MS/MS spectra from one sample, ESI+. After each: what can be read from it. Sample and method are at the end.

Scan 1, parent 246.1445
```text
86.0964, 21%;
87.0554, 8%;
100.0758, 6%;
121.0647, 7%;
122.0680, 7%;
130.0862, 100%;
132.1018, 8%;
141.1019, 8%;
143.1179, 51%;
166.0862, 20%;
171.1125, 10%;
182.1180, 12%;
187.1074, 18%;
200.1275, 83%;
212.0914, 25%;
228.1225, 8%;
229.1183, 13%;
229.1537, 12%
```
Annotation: C10H20N3O4+; most likely C10H19N3O4 as [M+H]+. No structure assigned. Estimated probability 0.89. Elutes at 448 s.
Annotated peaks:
  86.0964 = C5H12N+
  87.0554 = C3H7N2O+
  100.0758 = C5H10NO+
  121.0647 = C8H9O+
  130.0862 = C6H12NO2+
  132.1018 = C6H14NO2+
  141.1019 = C7H13N2O+
  143.1179 = C7H15N2O+
  166.0862 = C9H12NO2+
  171.1125 = C8H15N2O2+
  187.1074 = C8H15N2O3+
  229.1183 = C10H17N2O4+

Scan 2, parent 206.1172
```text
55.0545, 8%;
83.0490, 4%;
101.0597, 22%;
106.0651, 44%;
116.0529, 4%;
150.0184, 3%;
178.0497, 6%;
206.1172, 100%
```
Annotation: Composition C12H16NO2+; not identified further. Estimated probability 0.99. Elutes at 444 s.
Annotated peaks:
  55.0545 = C4H7+
  83.0490 = C5H7O+
  101.0597 = C5H9O2+
  106.0651 = C7H8N+
  206.1172 = C12H16NO2+ precursor

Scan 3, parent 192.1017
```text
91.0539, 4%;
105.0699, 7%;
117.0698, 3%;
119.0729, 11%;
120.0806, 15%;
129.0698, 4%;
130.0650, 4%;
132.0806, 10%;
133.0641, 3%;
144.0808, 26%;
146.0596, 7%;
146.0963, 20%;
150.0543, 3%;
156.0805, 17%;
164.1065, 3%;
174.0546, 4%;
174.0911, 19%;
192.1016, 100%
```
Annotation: Composition C11H14NO2+; not identified further. Estimated probability 1.00. Elutes at 445 s.
Annotated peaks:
  91.0539 = C7H7+
  105.0699 = C8H9+
  117.0698 = C9H9+
  119.0729 = C8H9N+•
  120.0806 = C8H10N+
  129.0698 = C10H9+
  130.0650 = C9H8N+
  132.0806 = C9H10N+
  133.0641 = C9H9O+
  144.0808 = C10H10N+
  146.0596 = C9H8NO+
  146.0963 = C10H12N+
  150.0543 = C8H8NO2+
  156.0805 = C11H10N+
  164.1065 = C10H14NO+
  174.0911 = C11H12NO+
  192.1016 = C11H14NO2+ precursor

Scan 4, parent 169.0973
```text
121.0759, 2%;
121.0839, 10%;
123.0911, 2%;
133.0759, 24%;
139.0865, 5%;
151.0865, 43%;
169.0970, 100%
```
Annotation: C8H13N2O2+; most likely C8H12N2O2 as [M+H]+. No structure assigned. Estimated probability 0.95. Elutes at 442 s.
Annotated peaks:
  121.0759 = C7H9N2+
  133.0759 = C8H9N2+
  139.0865 = C7H11N2O+
  151.0865 = C8H11N2O+
  169.0970 = C8H13N2O2+ precursor
Structure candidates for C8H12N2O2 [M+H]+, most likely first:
  2-[5-(2-hydroxyethyl)pyrazin-2-yl]ethanol, OCCc1cnc(CCO)cn1 34%
  2-[3-(2-hydroxyethyl)pyrazin-2-yl]ethanol, OCCc1nccnc1CCO 25%
  something else 41%

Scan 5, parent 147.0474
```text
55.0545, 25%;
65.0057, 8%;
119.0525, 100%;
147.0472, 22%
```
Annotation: Composition C6H11O2S+; not identified further. Estimated probability 0.99. Elutes at 434 s.
Annotated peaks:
  55.0545 = C4H7+
  65.0057 = CH5OS+
  119.0525 = C5H11OS+
  147.0472 = C6H11O2S+ precursor

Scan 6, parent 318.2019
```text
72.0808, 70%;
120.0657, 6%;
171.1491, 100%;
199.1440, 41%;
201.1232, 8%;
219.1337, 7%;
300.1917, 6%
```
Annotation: C14H28N3O5+; most likely C14H27N3O5 as [M+H]+. No structure assigned. Estimated probability 0.95. Elutes at 433 s.
Annotated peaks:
  72.0808 = C4H10N+
  120.0657 = C4H10NO3+
  171.1491 = C9H19N2O+
  199.1440 = C10H19N2O2+
  201.1232 = C9H17N2O3+
  219.1337 = C9H19N2O4+
  300.1917 = C14H26N3O4+

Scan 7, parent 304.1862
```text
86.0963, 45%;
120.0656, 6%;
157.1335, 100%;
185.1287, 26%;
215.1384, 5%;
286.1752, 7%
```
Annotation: C13H26N3O5+; most likely C13H25N3O5 as [M+H]+. No structure assigned. Estimated probability 0.98. Elutes at 442 s.
Annotated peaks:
  86.0963 = C5H12N+
  120.0656 = C4H10NO3+
  157.1335 = C8H17N2O+
  185.1287 = C9H17N2O2+
  215.1384 = C10H19N2O3+
  286.1752 = C13H24N3O4+

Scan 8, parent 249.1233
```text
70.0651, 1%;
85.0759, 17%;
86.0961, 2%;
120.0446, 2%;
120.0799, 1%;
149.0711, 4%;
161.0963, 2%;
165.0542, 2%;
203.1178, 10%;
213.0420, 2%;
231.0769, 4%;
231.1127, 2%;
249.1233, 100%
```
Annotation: Composition C13H17N2O3+; not identified further. Estimated probability 0.99. Elutes at 447 s.
Annotated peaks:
  70.0651 = C4H8N+
  85.0759 = C4H9N2+
  86.0961 = C5H12N+
  120.0446 = C7H6NO+
  120.0799 = C8H10N+
  149.0711 = C8H9N2O+
  161.0963 = C11H13O+
  165.0542 = C9H9O3+
  203.1178 = C12H15N2O+
  231.1127 = C13H15N2O2+
  249.1233 = C13H17N2O3+ precursor

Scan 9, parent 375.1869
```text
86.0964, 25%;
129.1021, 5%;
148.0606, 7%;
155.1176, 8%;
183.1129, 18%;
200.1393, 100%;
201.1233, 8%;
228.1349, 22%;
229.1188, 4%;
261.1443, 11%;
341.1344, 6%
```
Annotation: C15H27N4O7+; most likely C15H26N4O7 as [M+H]+. No structure assigned. Estimated probability 0.98. Elutes at 446 s.
Annotated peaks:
  86.0964 = C5H12N+
  129.1021 = C6H13N2O+
  148.0606 = C5H10NO4+
  155.1176 = C8H15N2O+
  183.1129 = C9H15N2O2+
  200.1393 = C9H18N3O2+
  201.1233 = C9H17N2O3+
  228.1349 = C10H18N3O3+
  229.1188 = C10H17N2O4+
  261.1443 = C11H21N2O5+

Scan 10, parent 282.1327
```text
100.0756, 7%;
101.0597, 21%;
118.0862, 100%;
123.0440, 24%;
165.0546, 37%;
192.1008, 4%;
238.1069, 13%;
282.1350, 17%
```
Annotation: Ion formula probably C14H20NO5+. Estimated probability 0.68. Elutes at 443 s.
Annotated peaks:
  100.0756 = C5H10NO+
  101.0597 = C5H9O2+
  118.0862 = C5H12NO2+
  123.0440 = C7H7O2+
  165.0546 = C9H9O3+
  238.1069 = C12H16NO4+
  282.1350 = C14H20NO5+ precursor
Structure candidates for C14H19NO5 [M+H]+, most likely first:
  CC(C)C(NC(=O)CCc1ccc(O)c(O)c1)C(=O)O (in silico) 11%
  something else 89%

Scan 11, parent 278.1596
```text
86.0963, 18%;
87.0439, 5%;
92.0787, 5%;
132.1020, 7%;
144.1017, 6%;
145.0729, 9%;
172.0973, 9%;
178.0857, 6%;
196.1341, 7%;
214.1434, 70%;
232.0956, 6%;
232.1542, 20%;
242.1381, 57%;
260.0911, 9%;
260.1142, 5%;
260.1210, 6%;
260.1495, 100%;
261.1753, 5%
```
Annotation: C12H24NO6+; most likely C12H23NO6 as [M+H]+. No structure assigned. Estimated probability 0.95. Elutes at 446 s.
Annotated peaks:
  86.0963 = C5H12N+
  87.0439 = C4H7O2+
  132.1020 = C6H14NO2+
  144.1017 = C7H14NO2+
  172.0973 = C8H14NO3+
  178.0857 = C10H12NO2+
  196.1341 = C11H18NO2+
  214.1434 = C11H20NO3+
  232.1542 = C11H22NO4+
  242.1381 = C12H20NO4+
  260.1495 = C12H22NO5+

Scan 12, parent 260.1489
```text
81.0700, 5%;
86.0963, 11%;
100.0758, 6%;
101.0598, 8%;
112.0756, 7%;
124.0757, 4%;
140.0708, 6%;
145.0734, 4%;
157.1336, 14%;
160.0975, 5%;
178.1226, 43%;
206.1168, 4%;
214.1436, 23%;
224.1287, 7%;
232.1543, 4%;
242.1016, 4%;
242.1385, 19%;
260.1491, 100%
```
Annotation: C12H22NO5+; most likely C12H21NO5 as [M+H]+. No structure assigned. Estimated probability 0.94. Elutes at 438 s.
Annotated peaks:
  81.0700 = C6H9+
  86.0963 = C5H12N+
  100.0758 = C5H10NO+
  101.0598 = C5H9O2+
  112.0756 = C6H10NO+
  124.0757 = C7H10NO+
  140.0708 = C7H10NO2+
  160.0975 = C7H14NO3+
  178.1226 = C11H16NO+
  206.1168 = C12H16NO2+
  214.1436 = C11H20NO3+
  224.1287 = C12H18NO3+
  232.1543 = C11H22NO4+
  242.1385 = C12H20NO4+
  260.1491 = C12H22NO5+ precursor

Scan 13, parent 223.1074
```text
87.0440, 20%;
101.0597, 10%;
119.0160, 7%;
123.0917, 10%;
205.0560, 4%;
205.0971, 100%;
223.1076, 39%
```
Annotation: Composition C11H15N2O3+; not identified further. Estimated probability 0.99. Elutes at 438 s.
Annotated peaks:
  87.0440 = C4H7O2+
  101.0597 = C5H9O2+
  123.0917 = C7H11N2+
  205.0971 = C11H13N2O2+
  223.1076 = C11H15N2O3+ precursor

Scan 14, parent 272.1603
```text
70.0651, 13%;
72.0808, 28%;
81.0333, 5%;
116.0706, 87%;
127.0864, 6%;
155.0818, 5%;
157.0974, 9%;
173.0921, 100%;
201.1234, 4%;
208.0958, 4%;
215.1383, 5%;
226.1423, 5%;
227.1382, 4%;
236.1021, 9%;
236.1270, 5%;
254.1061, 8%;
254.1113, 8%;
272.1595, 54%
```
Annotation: C12H22N3O4+; most likely C12H21N3O4 as [M+H]+. No structure assigned. Estimated probability 0.93. Elutes at 447 s.
Annotated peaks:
  70.0651 = C4H8N+
  72.0808 = C4H10N+
  81.0333 = C5H5O+
  116.0706 = C5H10NO2+
  127.0864 = C6H11N2O+
  155.0818 = C7H11N2O2+
  157.0974 = C7H13N2O2+
  173.0921 = C7H13N2O3+
  201.1234 = C9H17N2O3+
  208.0958 = C11H14NO3+
  215.1383 = C10H19N2O3+
  227.1382 = C11H19N2O3+
  272.1595 = C12H22N3O4+ precursor
Structure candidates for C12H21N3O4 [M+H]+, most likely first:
  Val-Gly-Pro, CC(C)C(N)C(=O)NCC(=O)N1CCCC1C(=O)O 17%
  Gly-Val-Pro, CC(C)C(NC(=O)CN)C(=O)N1CCCC1C(=O)O 7%
  something else 76%

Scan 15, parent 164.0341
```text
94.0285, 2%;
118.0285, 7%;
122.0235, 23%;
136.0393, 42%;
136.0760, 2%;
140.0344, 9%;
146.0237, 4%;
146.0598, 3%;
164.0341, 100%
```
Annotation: C8H6NO3+; most likely C8H5NO3 as [M+H]+. No structure assigned. Estimated probability 0.99. Elutes at 430 s.
Annotated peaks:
  94.0285 = C5H4NO+
  118.0285 = C7H4NO+
  122.0235 = C6H4NO2+
  136.0393 = C7H6NO2+
  164.0341 = C8H6NO3+ precursor

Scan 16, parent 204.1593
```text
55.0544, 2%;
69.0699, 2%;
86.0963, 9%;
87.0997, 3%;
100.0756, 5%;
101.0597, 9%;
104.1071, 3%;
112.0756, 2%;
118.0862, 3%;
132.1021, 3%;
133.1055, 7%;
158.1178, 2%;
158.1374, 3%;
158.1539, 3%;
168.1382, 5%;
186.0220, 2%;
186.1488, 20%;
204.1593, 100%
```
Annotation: C10H22NO3+; most likely C10H21NO3 as [M+H]+. No structure assigned. Estimated probability 0.89. Elutes at 446 s.
Annotated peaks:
  55.0544 = C4H7+
  69.0699 = C5H9+
  86.0963 = C5H12N+
  100.0756 = C5H10NO+
  101.0597 = C5H9O2+
  104.1071 = C5H14NO+
  112.0756 = C6H10NO+
  118.0862 = C5H12NO2+
  132.1021 = C6H14NO2+
  158.1178 = C8H16NO2+
  158.1539 = C9H20NO+
  168.1382 = C10H18NO+
  186.1488 = C10H20NO2+
  204.1593 = C10H22NO3+ precursor

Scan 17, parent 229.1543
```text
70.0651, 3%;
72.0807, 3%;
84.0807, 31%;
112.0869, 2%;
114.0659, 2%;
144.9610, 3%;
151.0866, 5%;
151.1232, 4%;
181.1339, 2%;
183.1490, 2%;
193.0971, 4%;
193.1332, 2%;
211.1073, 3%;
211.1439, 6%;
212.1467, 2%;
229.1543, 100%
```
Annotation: C11H21N2O3+; most likely C11H20N2O3 as [M+H]+. No structure assigned. Estimated probability 0.83. Elutes at 431 s.
Annotated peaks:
  70.0651 = C4H8N+
  72.0807 = C4H10N+
  84.0807 = C5H10N+
  151.0866 = C8H11N2O+
  151.1232 = C9H15N2+
  181.1339 = C10H17N2O+
  183.1490 = C10H19N2O+
  193.1332 = C11H17N2O+
  211.1439 = C11H19N2O2+
  229.1543 = C11H21N2O3+ precursor

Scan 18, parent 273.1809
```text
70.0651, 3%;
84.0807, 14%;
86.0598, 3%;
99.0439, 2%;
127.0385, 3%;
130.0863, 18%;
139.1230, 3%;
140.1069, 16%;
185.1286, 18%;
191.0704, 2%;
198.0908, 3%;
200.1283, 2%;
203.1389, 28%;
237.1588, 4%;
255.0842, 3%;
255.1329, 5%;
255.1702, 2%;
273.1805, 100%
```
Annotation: C13H25N2O4+; most likely C13H24N2O4 as [M+H]+. No structure assigned. Estimated probability 0.95. Elutes at 435 s.
Annotated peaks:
  70.0651 = C4H8N+
  84.0807 = C5H10N+
  86.0598 = C4H8NO+
  99.0439 = C5H7O2+
  127.0385 = C6H7O3+
  130.0863 = C6H12NO2+
  139.1230 = C8H15N2+
  140.1069 = C8H14NO+
  185.1286 = C9H17N2O2+
  200.1283 = C10H18NO3+
  203.1389 = C9H19N2O3+
  237.1588 = C13H21N2O2+
  255.1702 = C13H23N2O3+
  273.1805 = C13H25N2O4+ precursor
Structure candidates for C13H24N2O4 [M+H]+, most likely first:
  CCCC(=O)NC(CCCCNC(=O)CC)C(=O)O (in silico) 12%
  CCCC(=O)NCCCCC(NC(=O)CC)C(=O)O (in silico) 7%
  something else 81%

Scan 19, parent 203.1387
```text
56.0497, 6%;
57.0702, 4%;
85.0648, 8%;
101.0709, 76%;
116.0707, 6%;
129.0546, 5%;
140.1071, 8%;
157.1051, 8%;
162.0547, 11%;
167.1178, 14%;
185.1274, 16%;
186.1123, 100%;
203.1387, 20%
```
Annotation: Composition C9H19N2O3+; not identified further. Estimated probability 1.00. Co-elutes with scan 18, which gives this ion as a fragment: possibly formed in the source. Elutes at 433 s.
Annotated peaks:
  56.0497 = C3H6N+
  57.0702 = C4H9+
  85.0648 = C5H9O+
  101.0709 = C4H9N2O+
  116.0707 = C5H10NO2+
  129.0546 = C6H9O3+
  140.1071 = C8H14NO+
  167.1178 = C9H15N2O+
  185.1274 = C9H17N2O2+
  186.1123 = C9H16NO3+
  203.1387 = C9H19N2O3+ precursor

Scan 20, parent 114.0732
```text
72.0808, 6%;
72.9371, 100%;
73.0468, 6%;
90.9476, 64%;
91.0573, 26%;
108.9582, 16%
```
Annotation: No annotation. Elutes at 433 s.

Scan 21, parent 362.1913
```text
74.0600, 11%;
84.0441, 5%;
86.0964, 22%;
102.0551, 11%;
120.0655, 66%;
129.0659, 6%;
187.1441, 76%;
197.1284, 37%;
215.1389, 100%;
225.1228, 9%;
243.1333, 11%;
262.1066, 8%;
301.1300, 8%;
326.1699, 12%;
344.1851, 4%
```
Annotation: C15H28N3O7+; most likely C15H27N3O7 as [M+H]+. No structure assigned. Estimated probability 0.93. Elutes at 439 s.
Annotated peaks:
  74.0600 = C3H8NO+
  84.0441 = C4H6NO+
  86.0964 = C5H12N+
  102.0551 = C4H8NO2+
  120.0655 = C4H10NO3+
  129.0659 = C5H9N2O2+
  187.1441 = C9H19N2O2+
  197.1284 = C10H17N2O2+
  215.1389 = C10H19N2O3+
  225.1228 = C11H17N2O3+
  243.1333 = C11H19N2O4+
  262.1066 = C14H16NO4+
  326.1699 = C15H24N3O5+
Structure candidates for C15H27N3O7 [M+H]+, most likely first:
  Leu-Thr-Glu, CC(C)CC(N)C(=O)NC(C(=O)NC(CCC(=O)O)C(=O)O)C(C)O 12%
  Ile-Thr-Glu, CCC(C)C(N)C(=O)NC(C(=O)NC(CCC(=O)O)C(=O)O)C(C)O 9%
  something else 79%

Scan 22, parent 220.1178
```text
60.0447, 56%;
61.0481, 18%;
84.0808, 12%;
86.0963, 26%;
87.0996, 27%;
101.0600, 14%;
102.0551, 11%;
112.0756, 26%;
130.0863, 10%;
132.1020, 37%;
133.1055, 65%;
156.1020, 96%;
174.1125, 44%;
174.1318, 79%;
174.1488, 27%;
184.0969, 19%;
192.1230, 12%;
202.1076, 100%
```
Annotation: C9H18NO5+; most likely C9H17NO5 as [M+H]+. No structure assigned. Estimated probability 0.95. Elutes at 439 s.
Annotated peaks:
  60.0447 = C2H6NO+
  84.0808 = C5H10N+
  86.0963 = C5H12N+
  101.0600 = C5H9O2+
  102.0551 = C4H8NO2+
  112.0756 = C6H10NO+
  130.0863 = C6H12NO2+
  132.1020 = C6H14NO2+
  156.1020 = C8H14NO2+
  174.1125 = C8H16NO3+
  184.0969 = C9H14NO3+
  192.1230 = C8H18NO4+
  202.1076 = C9H16NO4+

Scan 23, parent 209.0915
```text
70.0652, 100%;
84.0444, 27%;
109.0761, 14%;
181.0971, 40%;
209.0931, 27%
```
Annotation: Composition C10H13N2O3+; not identified further. Estimated probability 1.00. Elutes at 444 s.
Annotated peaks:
  70.0652 = C4H8N+
  84.0444 = C4H6NO+
  109.0761 = C6H9N2+
  181.0971 = C9H13N2O2+
  209.0931 = C10H13N2O3+ precursor

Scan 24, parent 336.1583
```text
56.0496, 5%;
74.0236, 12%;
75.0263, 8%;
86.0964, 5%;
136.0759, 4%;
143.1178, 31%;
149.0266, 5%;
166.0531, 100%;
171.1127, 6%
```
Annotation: C13H26N3O5S+; most likely C13H25N3O5S as [M+H]+. No structure assigned. Estimated probability 0.99. Elutes at 430 s.
Annotated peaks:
  56.0496 = C3H6N+
  74.0236 = C2H4NO2+
  75.0263 = C3H7S+
  86.0964 = C5H12N+
  136.0759 = C8H10NO+
  143.1178 = C7H15N2O+
  149.0266 = C5H9O3S+
  166.0531 = C5H12NO3S+
  171.1127 = C8H15N2O2+
Structure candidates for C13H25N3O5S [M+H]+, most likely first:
  CC(C)CC(NC(=O)CN)C(=O)NC(CCS(C)=O)C(=O)O (in silico) 5%
  CCC(C)C(NC(=O)CN)C(=O)NC(CCS(C)=O)C(=O)O (in silico) 5%
  something else 90%

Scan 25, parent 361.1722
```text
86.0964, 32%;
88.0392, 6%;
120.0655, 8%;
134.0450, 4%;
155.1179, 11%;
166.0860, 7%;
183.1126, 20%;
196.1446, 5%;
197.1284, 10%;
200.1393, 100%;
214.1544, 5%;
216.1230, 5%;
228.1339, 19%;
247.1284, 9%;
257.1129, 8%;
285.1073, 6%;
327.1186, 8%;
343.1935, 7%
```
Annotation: C14H25N4O7+; most likely C14H24N4O7 as [M+H]+. No structure assigned. Likely class: Polypeptides. Estimated probability 0.98. Elutes at 433 s.
Annotated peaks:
  86.0964 = C5H12N+
  88.0392 = C3H6NO2+
  120.0655 = C4H10NO3+
  134.0450 = C4H8NO4+
  155.1179 = C8H15N2O+
  166.0860 = C9H12NO2+
  183.1126 = C9H15N2O2+
  196.1446 = C10H18N3O+
  197.1284 = C10H17N2O2+
  200.1393 = C9H18N3O2+
  214.1544 = C10H20N3O2+
  216.1230 = C10H18NO4+
  228.1339 = C10H18N3O3+
  247.1284 = C10H19N2O5+
  257.1129 = C11H17N2O5+
  285.1073 = C12H17N2O6+

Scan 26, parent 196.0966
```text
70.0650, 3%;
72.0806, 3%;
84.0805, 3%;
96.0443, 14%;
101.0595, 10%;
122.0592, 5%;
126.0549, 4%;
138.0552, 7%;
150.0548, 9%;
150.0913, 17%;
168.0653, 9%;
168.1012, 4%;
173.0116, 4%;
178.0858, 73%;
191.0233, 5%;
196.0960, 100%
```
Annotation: Composition C10H14NO3+; not identified further. Estimated probability 0.99. Elutes at 438 s.
Annotated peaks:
  70.0650 = C4H8N+
  72.0806 = C4H10N+
  84.0805 = C5H10N+
  96.0443 = C5H6NO+
  101.0595 = C5H9O2+
  122.0592 = C7H8NO+
  126.0549 = C6H8NO2+
  138.0552 = C7H8NO2+
  150.0548 = C8H8NO2+
  150.0913 = C9H12NO+
  168.0653 = C8H10NO3+
  168.1012 = C9H14NO2+
  178.0858 = C10H12NO2+
  196.0960 = C10H14NO3+ precursor

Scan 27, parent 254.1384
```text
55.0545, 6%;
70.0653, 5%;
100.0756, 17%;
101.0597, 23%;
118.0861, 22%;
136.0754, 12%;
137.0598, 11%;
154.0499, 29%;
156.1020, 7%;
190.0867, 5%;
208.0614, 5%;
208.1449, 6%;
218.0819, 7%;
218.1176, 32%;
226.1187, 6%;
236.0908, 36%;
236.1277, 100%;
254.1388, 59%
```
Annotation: C13H20NO4+; most likely C13H19NO4 as [M+H]+. No structure assigned. Estimated probability 0.93. Elutes at 436 s.
Annotated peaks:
  55.0545 = C4H7+
  70.0653 = C4H8N+
  100.0756 = C5H10NO+
  101.0597 = C5H9O2+
  118.0861 = C5H12NO2+
  136.0754 = C8H10NO+
  137.0598 = C8H9O2+
  154.0499 = C7H8NO3+
  156.1020 = C8H14NO2+
  190.0867 = C11H12NO2+
  218.1176 = C13H16NO2+
  236.1277 = C13H18NO3+
  254.1388 = C13H20NO4+ precursor

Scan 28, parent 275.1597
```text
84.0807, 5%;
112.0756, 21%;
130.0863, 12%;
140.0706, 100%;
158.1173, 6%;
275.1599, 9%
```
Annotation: C12H23N2O5+; most likely C12H22N2O5 as [M+H]+. No structure assigned. Estimated probability 0.79. Elutes at 432 s.
Annotated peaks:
  84.0807 = C5H10N+
  112.0756 = C6H10NO+
  130.0863 = C6H12NO2+
  140.0706 = C7H10NO2+
  158.1173 = C8H16NO2+
  275.1599 = C12H23N2O5+ precursor
Structure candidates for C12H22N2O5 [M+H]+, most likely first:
  CC(C)C(NCC(=O)NC(C(=O)O)C(C)C)C(=O)O 17%
  something else 83%

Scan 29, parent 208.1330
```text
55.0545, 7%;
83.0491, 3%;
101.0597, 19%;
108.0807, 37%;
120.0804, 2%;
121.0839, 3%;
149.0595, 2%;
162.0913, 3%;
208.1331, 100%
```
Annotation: Composition C12H18NO2+; not identified further. Estimated probability 1.00. Elutes at 441 s.
Annotated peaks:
  55.0545 = C4H7+
  83.0491 = C5H7O+
  101.0597 = C5H9O2+
  108.0807 = C7H10N+
  120.0804 = C8H10N+
  149.0595 = C9H9O2+
  162.0913 = C10H12NO+
  208.1331 = C12H18NO2+ precursor

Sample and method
Species: Homo sapiens
Extract: wet
Method: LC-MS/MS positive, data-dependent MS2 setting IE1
Material: stool
Treatment: vegan diet
Study: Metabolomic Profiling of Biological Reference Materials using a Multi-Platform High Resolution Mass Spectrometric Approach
